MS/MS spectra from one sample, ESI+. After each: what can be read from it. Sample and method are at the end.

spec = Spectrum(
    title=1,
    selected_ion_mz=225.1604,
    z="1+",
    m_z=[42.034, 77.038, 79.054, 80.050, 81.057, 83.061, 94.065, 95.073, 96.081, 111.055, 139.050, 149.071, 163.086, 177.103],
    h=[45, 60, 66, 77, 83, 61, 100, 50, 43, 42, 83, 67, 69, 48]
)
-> Composition C12H21N2O2+; not identified further. Class: Diazines. RT = 364 s.
Peaks: 42.034 C2H4N+ | 77.038 C6H5+ | 79.054 C6H7+ | 80.050 C5H6N+ | 83.061 C4H7N2+ | 94.065 C6H8N+ | 96.081 C6H10N+ | 111.055 C5H7N2O+ | 139.050 C6H7N2O2+ loss of C6H14 | 163.086 C9H11N2O+ loss of C3H10O | 177.103 C10H13N2O+ loss of C2H8O

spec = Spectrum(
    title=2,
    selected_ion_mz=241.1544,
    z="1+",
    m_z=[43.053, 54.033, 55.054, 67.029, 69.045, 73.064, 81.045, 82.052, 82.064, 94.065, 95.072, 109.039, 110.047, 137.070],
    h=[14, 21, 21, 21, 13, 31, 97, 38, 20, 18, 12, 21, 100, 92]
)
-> Likely formula C12H20N2O3 ([M+H]+, ion C12H21N2O3+). RT = 366 s.
Possible structures for C12H20N2O3 [M+H]+ (probability): CCC(C)(O)c1cnc(CC(C)C)c(=O)n1O 23% | Neohydroxyaspergillic Acid, CC(C)Cc1ncc(C(O)C(C)C)n(O)c1=O 19% | not listed 58%
Peaks: 43.053 C3H7+ | 54.033 C3H4N+ | 55.054 C4H7+ | 67.029 C3H3N2+ | 69.045 C3H5N2+ | 73.064 C4H9O+ | 81.045 C4H5N2+ | 94.065 C6H8N+ | 109.039 C5H5N2O+ | 110.047 C5H6N2O+• | 137.070 C7H9N2O+

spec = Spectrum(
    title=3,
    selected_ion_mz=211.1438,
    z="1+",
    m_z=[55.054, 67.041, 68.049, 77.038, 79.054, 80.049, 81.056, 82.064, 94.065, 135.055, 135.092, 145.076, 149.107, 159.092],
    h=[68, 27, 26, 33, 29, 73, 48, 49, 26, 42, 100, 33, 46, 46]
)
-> Likely formula C11H18N2O2 ([M+H]+, ion C11H19N2O2+). RT = 359 s.
Peaks: 55.054 C4H7+ | 68.049 C4H6N+ | 77.038 C6H5+ | 79.054 C6H7+ | 80.049 C5H6N+ | 82.064 C5H8N+ | 94.065 C6H8N+ | 135.092 C8H11N2+ loss of C3H8O2 | 145.076 C9H9N2+ loss of C2H10O2 | 149.107 C9H13N2+ loss of C2H6O2 | 159.092 C10H11N2+ loss of CH8O2

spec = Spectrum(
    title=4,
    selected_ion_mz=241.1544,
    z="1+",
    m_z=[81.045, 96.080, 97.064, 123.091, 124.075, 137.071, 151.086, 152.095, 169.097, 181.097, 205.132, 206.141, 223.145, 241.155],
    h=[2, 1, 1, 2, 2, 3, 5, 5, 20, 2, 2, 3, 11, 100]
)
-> Likely formula C12H20N2O3 ([M+H]+, ion C12H21N2O3+). RT = 369 s.
Possible structures for C12H20N2O3 [M+H]+ (probability): CC(C)Cc1ncc(C(O)C(C)C)[n+]([O-])c1O 29% | CCC(C)(O)c1cnc(CC(C)C)c(=O)n1O 14% | not listed 57%
Peaks: 81.045 C4H5N2+ | 96.080 C6H10N+ | 97.064 C6H9O+ | 123.091 C7H11N2+ | 124.075 C7H10NO+ | 137.071 C7H9N2O+ | 151.086 C8H11N2O+ loss of C4H10O2 | 152.095 C8H12N2O+• | 169.097 C8H13N2O2+ loss of C4H8O | 181.097 C9H13N2O2+ loss of C3H8O | 205.132 C12H17N2O+ loss of 2 H2O | 206.141 C12H18N2O+• | 241.155 C12H21N2O3+ precursor

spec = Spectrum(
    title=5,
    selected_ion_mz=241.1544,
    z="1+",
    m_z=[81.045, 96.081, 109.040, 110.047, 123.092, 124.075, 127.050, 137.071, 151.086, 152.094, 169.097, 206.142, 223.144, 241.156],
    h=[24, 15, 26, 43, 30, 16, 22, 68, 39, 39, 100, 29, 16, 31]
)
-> Likely formula C12H20N2O3 ([M+H]+, ion C12H21N2O3+). Class: Diazines. RT = 369 s.
Possible structures for C12H20N2O3 [M+H]+ (probability): Neohydroxyaspergillic Acid, CC(C)Cc1ncc(C(O)C(C)C)n(O)c1=O 19% | CCC(C)(O)c1cnc(CC(C)C)c(=O)n1O 16% | not listed 65%
Peaks: 81.045 C4H5N2+ | 96.081 C6H10N+ | 109.040 C5H5N2O+ | 110.047 C5H6N2O+• | 123.092 C7H11N2+ | 124.075 C7H10NO+ | 127.050 C5H7N2O2+ | 137.071 C7H9N2O+ | 151.086 C8H11N2O+ loss of C4H10O2 | 152.094 C8H12N2O+• | 169.097 C8H13N2O2+ loss of C4H8O | 206.142 C12H18N2O+• | 223.144 C12H19N2O2+ loss of H2O | 241.156 C12H21N2O3+ precursor

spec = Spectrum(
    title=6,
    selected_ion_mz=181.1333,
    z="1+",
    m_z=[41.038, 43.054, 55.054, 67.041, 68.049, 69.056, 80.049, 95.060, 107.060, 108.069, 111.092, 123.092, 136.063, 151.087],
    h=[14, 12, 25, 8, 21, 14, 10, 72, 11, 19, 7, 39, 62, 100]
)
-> Likely formula C10H16N2O ([M+H]+, ion C10H17N2O+). RT = 359 s.
Peaks: 41.038 C3H5+ | 43.054 C3H7+ | 55.054 C4H7+ | 68.049 C4H6N+ | 80.049 C5H6N+ | 95.060 C5H7N2+ loss of C5H10O | 107.060 C6H7N2+ loss of C4H10O | 108.069 C6H8N2+• | 111.092 C6H11N2+ loss of C4H6O | 123.092 C7H11N2+ loss of C3H6O | 151.087 C8H11N2O+ loss of C2H6

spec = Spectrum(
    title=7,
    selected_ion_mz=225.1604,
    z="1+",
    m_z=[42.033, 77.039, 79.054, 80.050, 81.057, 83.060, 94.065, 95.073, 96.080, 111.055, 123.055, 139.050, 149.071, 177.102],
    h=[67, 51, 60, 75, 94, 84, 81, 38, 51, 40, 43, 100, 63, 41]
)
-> Composition C12H21N2O2+; not identified further. RT = 360 s.
Peaks: 42.033 C2H4N+ | 77.039 C6H5+ | 79.054 C6H7+ | 80.050 C5H6N+ | 83.060 C4H7N2+ | 94.065 C6H8N+ | 96.080 C6H10N+ | 111.055 C5H7N2O+ | 123.055 C6H7N2O+ | 139.050 C6H7N2O2+ loss of C6H14 | 177.102 C10H13N2O+ loss of C2H8O

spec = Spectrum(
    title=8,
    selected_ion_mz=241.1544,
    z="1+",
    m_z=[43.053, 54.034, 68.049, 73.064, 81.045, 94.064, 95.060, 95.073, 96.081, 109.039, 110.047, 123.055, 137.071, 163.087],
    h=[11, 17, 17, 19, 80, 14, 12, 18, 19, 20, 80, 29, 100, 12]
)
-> Likely formula C12H20N2O3 ([M+H]+, ion C12H21N2O3+). RT = 365 s.
Possible structures for C12H20N2O3 [M+H]+ (probability): CCC(C)(O)c1cnc(CC(C)C)c(=O)n1O 23% | Neohydroxyaspergillic Acid, CC(C)Cc1ncc(C(O)C(C)C)n(O)c1=O 19% | not listed 58%
Peaks: 43.053 C3H7+ | 54.034 C3H4N+ | 68.049 C4H6N+ | 73.064 C4H9O+ | 81.045 C4H5N2+ | 94.064 C6H8N+ | 95.060 C5H7N2+ | 96.081 C6H10N+ | 109.039 C5H5N2O+ | 110.047 C5H6N2O+• | 123.055 C6H7N2O+ | 137.071 C7H9N2O+ | 163.087 C9H11N2O+ loss of C3H10O2

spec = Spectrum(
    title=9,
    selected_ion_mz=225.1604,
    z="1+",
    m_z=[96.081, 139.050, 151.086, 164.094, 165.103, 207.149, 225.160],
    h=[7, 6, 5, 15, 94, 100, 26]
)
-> Likely formula C12H20N2O2 ([M+H]+, ion C12H21N2O2+). RT = 360 s.
Possible structures for C12H20N2O2 [M+H]+ (probability): 6-(2-hydroxybutan-2-yl)-3-(2-methylpropyl)-1H-pyrazin-2-one, CCC(C)(O)c1cnc(CC(C)C)c(=O)[nH]1 24% | Neoaspergillic acid, CC(C)Cc1ncc(CC(C)C)[n+]([O-])c1O 5% | Aspergillic acid, CCC(C)c1cnc(CC(C)C)c(=O)n1O 4% | not listed 67%
Peaks: 96.081 C6H10N+ | 139.050 C6H7N2O2+ loss of C6H14 | 151.086 C8H11N2O+ loss of C4H10O | 164.094 C9H12N2O+• | 165.103 C9H13N2O+ loss of C3H8O | 207.149 C12H19N2O+ loss of H2O | 225.160 C12H21N2O2+ precursor

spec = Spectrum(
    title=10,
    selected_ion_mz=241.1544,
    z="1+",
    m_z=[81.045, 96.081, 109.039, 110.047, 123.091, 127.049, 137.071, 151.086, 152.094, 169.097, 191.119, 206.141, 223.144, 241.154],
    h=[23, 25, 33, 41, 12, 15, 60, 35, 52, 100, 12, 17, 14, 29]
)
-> Likely formula C12H20N2O3 ([M+H]+, ion C12H21N2O3+). RT = 362 s.
Possible structures for C12H20N2O3 [M+H]+ (probability): Neohydroxyaspergillic Acid, CC(C)Cc1ncc(C(O)C(C)C)n(O)c1=O 19% | CCC(C)(O)c1cnc(CC(C)C)c(=O)n1O 16% | not listed 65%
Peaks: 81.045 C4H5N2+ | 96.081 C6H10N+ | 109.039 C5H5N2O+ | 110.047 C5H6N2O+• | 123.091 C7H11N2+ | 127.049 C5H7N2O2+ | 137.071 C7H9N2O+ | 151.086 C8H11N2O+ loss of C4H10O2 | 152.094 C8H12N2O+• | 169.097 C8H13N2O2+ loss of C4H8O | 206.141 C12H18N2O+• | 223.144 C12H19N2O2+ loss of H2O | 241.154 C12H21N2O3+ precursor

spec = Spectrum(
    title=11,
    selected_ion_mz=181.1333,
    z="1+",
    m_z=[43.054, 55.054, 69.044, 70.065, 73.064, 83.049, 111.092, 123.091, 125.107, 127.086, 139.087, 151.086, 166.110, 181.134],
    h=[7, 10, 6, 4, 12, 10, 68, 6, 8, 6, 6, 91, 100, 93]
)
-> Composition C10H17N2O+; not identified further. RT = 361 s.
Peaks: 43.054 C3H7+ | 55.054 C4H7+ | 69.044 C3H5N2+ | 70.065 C4H8N+ | 73.064 C4H9O+ | 83.049 C5H7O+ loss of C5H10N2 | 111.092 C6H11N2+ loss of C4H6O | 123.091 C7H11N2+ loss of C3H6O | 125.107 C7H13N2+ loss of C3H4O | 127.086 C6H11N2O+ loss of C4H6 | 139.087 C7H11N2O+ loss of C3H6 | 151.086 C8H11N2O+ loss of C2H6 | 166.110 C9H14N2O+• | 181.134 C10H17N2O+ precursor

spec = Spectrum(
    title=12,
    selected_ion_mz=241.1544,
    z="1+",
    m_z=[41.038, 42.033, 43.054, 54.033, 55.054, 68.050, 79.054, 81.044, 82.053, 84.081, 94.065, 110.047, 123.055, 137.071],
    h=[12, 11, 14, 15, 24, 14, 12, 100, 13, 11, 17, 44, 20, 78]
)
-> Likely formula C12H20N2O3 ([M+H]+, ion C12H21N2O3+). Class: Diazines. RT = 369 s.
Possible structures for C12H20N2O3 [M+H]+ (probability): CCC(C)(O)c1cnc(CC(C)C)c(=O)n1O 23% | Neohydroxyaspergillic Acid, CC(C)Cc1ncc(C(O)C(C)C)n(O)c1=O 19% | not listed 58%
Peaks: 41.038 C3H5+ | 42.033 C2H4N+ | 43.054 C3H7+ | 54.033 C3H4N+ | 55.054 C4H7+ | 68.050 C4H6N+ | 79.054 C6H7+ | 81.044 C4H5N2+ | 84.081 C5H10N+ | 94.065 C6H8N+ | 110.047 C5H6N2O+• | 123.055 C6H7N2O+ | 137.071 C7H9N2O+

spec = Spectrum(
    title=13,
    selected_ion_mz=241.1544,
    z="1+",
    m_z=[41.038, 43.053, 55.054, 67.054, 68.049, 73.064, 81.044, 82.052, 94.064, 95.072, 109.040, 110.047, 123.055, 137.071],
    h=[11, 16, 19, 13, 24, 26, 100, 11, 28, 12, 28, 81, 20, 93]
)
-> Likely formula C12H20N2O3 ([M+H]+, ion C12H21N2O3+). RT = 361 s.
Possible structures for C12H20N2O3 [M+H]+ (probability): CCC(C)(O)c1cnc(CC(C)C)c(=O)n1O 23% | Neohydroxyaspergillic Acid, CC(C)Cc1ncc(C(O)C(C)C)n(O)c1=O 19% | not listed 58%
Peaks: 41.038 C3H5+ | 43.053 C3H7+ | 55.054 C4H7+ | 67.054 C5H7+ | 68.049 C4H6N+ | 73.064 C4H9O+ | 81.044 C4H5N2+ | 94.064 C6H8N+ | 109.040 C5H5N2O+ | 110.047 C5H6N2O+• | 123.055 C6H7N2O+ | 137.071 C7H9N2O+

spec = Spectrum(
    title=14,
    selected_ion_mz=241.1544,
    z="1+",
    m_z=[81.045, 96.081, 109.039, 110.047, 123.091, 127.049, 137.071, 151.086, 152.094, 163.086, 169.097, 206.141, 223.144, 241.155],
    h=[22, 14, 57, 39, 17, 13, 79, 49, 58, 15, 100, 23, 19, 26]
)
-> Likely formula C12H20N2O3 ([M+H]+, ion C12H21N2O3+). Class: Diazines. RT = 366 s.
Possible structures for C12H20N2O3 [M+H]+ (probability): Neohydroxyaspergillic Acid, CC(C)Cc1ncc(C(O)C(C)C)n(O)c1=O 19% | CCC(C)(O)c1cnc(CC(C)C)c(=O)n1O 16% | not listed 65%
Peaks: 81.045 C4H5N2+ | 96.081 C6H10N+ | 109.039 C5H5N2O+ | 110.047 C5H6N2O+• | 123.091 C7H11N2+ | 127.049 C5H7N2O2+ | 137.071 C7H9N2O+ | 151.086 C8H11N2O+ loss of C4H10O2 | 152.094 C8H12N2O+• | 163.086 C9H11N2O+ loss of C3H10O2 | 169.097 C8H13N2O2+ loss of C4H8O | 206.141 C12H18N2O+• | 223.144 C12H19N2O2+ loss of H2O | 241.155 C12H21N2O3+ precursor

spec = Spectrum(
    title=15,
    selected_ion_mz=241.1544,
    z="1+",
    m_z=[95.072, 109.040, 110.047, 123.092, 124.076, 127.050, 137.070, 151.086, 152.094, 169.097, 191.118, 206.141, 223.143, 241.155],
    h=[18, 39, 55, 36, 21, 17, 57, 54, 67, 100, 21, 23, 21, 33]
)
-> Likely formula C12H20N2O3 ([M+H]+, ion C12H21N2O3+). Class: Diazines. RT = 365 s.
Possible structures for C12H20N2O3 [M+H]+ (probability): Neohydroxyaspergillic Acid, CC(C)Cc1ncc(C(O)C(C)C)n(O)c1=O 19% | CCC(C)(O)c1cnc(CC(C)C)c(=O)n1O 16% | not listed 65%
Peaks: 109.040 C5H5N2O+ | 110.047 C5H6N2O+• | 123.092 C7H11N2+ | 124.076 C7H10NO+ | 127.050 C5H7N2O2+ | 137.070 C7H9N2O+ | 151.086 C8H11N2O+ loss of C4H10O2 | 152.094 C8H12N2O+• | 169.097 C8H13N2O2+ loss of C4H8O | 191.118 C11H15N2O+ loss of CH6O2 | 206.141 C12H18N2O+• | 223.143 C12H19N2O2+ loss of H2O | 241.155 C12H21N2O3+ precursor

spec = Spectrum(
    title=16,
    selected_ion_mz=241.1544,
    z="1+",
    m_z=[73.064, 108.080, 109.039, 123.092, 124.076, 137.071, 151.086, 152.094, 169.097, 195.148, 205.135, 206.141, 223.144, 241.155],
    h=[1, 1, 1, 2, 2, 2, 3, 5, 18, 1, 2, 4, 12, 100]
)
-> Likely formula C12H20N2O3 ([M+H]+, ion C12H21N2O3+). Class: Diazines. RT = 364 s.
Possible structures for C12H20N2O3 [M+H]+ (probability): CC(C)Cc1ncc(C(O)C(C)C)[n+]([O-])c1O 29% | CCC(C)(O)c1cnc(CC(C)C)c(=O)n1O 14% | not listed 57%
Peaks: 73.064 C4H9O+ | 108.080 C7H10N+ | 109.039 C5H5N2O+ | 123.092 C7H11N2+ | 124.076 C7H10NO+ | 137.071 C7H9N2O+ | 151.086 C8H11N2O+ loss of C4H10O2 | 152.094 C8H12N2O+• | 169.097 C8H13N2O2+ loss of C4H8O | 195.148 C11H19N2O+ loss of CH2O2 | 206.141 C12H18N2O+• | 223.144 C12H19N2O2+ loss of H2O | 241.155 C12H21N2O3+ precursor

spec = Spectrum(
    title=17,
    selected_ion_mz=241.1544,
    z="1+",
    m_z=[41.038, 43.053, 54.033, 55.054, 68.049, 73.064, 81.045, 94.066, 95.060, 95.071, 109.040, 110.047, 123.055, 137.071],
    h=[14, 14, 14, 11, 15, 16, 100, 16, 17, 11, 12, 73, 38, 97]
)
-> Likely formula C12H20N2O3 ([M+H]+, ion C12H21N2O3+). Class: Diazines. RT = 362 s.
Possible structures for C12H20N2O3 [M+H]+ (probability): CCC(C)(O)c1cnc(CC(C)C)c(=O)n1O 23% | Neohydroxyaspergillic Acid, CC(C)Cc1ncc(C(O)C(C)C)n(O)c1=O 19% | not listed 58%
Peaks: 41.038 C3H5+ | 43.053 C3H7+ | 54.033 C3H4N+ | 55.054 C4H7+ | 68.049 C4H6N+ | 73.064 C4H9O+ | 81.045 C4H5N2+ | 94.066 C6H8N+ | 95.060 C5H7N2+ | 109.040 C5H5N2O+ | 110.047 C5H6N2O+• | 123.055 C6H7N2O+ | 137.071 C7H9N2O+

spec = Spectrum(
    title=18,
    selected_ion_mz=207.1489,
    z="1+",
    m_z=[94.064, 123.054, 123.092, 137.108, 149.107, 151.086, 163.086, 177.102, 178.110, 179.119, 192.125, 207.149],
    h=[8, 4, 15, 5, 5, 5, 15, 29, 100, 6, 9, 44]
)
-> Composition C12H19N2O+; not identified further. RT = 367 s.
Peaks: 94.064 C6H8N+ | 123.054 C6H7N2O+ loss of C6H12 | 123.092 C7H11N2+ loss of C5H8O | 137.108 C8H13N2+ loss of C4H6O | 149.107 C9H13N2+ loss of C3H6O | 151.086 C8H11N2O+ loss of C4H8 | 163.086 C9H11N2O+ loss of C3H8 | 177.102 C10H13N2O+ loss of C2H6 | 178.110 C10H14N2O+• | 207.149 C12H19N2O+ precursor

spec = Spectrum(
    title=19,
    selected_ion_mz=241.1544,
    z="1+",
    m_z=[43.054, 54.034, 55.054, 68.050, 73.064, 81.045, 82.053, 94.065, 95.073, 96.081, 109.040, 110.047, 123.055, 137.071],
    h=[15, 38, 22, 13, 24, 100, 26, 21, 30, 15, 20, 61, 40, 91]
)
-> Likely formula C12H20N2O3 ([M+H]+, ion C12H21N2O3+). RT = 364 s.
Possible structures for C12H20N2O3 [M+H]+ (probability): CCC(C)(O)c1cnc(CC(C)C)c(=O)n1O 23% | Neohydroxyaspergillic Acid, CC(C)Cc1ncc(C(O)C(C)C)n(O)c1=O 19% | not listed 58%
Peaks: 43.054 C3H7+ | 54.034 C3H4N+ | 55.054 C4H7+ | 68.050 C4H6N+ | 73.064 C4H9O+ | 81.045 C4H5N2+ | 94.065 C6H8N+ | 96.081 C6H10N+ | 109.040 C5H5N2O+ | 110.047 C5H6N2O+• | 123.055 C6H7N2O+ | 137.071 C7H9N2O+

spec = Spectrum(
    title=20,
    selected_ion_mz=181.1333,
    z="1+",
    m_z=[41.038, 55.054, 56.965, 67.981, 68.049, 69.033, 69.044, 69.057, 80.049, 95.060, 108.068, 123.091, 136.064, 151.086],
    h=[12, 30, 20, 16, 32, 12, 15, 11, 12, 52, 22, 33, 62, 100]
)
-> Likely formula C10H16N2O ([M+H]+, ion C10H17N2O+). RT = 362 s.
Peaks: 41.038 C3H5+ | 55.054 C4H7+ | 68.049 C4H6N+ | 69.033 C4H5O+ | 69.044 C3H5N2+ | 80.049 C5H6N+ | 95.060 C5H7N2+ loss of C5H10O | 108.068 C6H8N2+• | 123.091 C7H11N2+ loss of C3H6O | 151.086 C8H11N2O+ loss of C2H6

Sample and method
Source: Aspergillus section Flavi
Mass spectrometer: Agilent Quadrupole Time-of-Flight LC/MS
Run details: time: 7 days; material: agar culture plugs; medium: Czapek yeast agar (CYA); extract: isopropanol:ethyl acetate (1:3) with 1% formic acid
Title: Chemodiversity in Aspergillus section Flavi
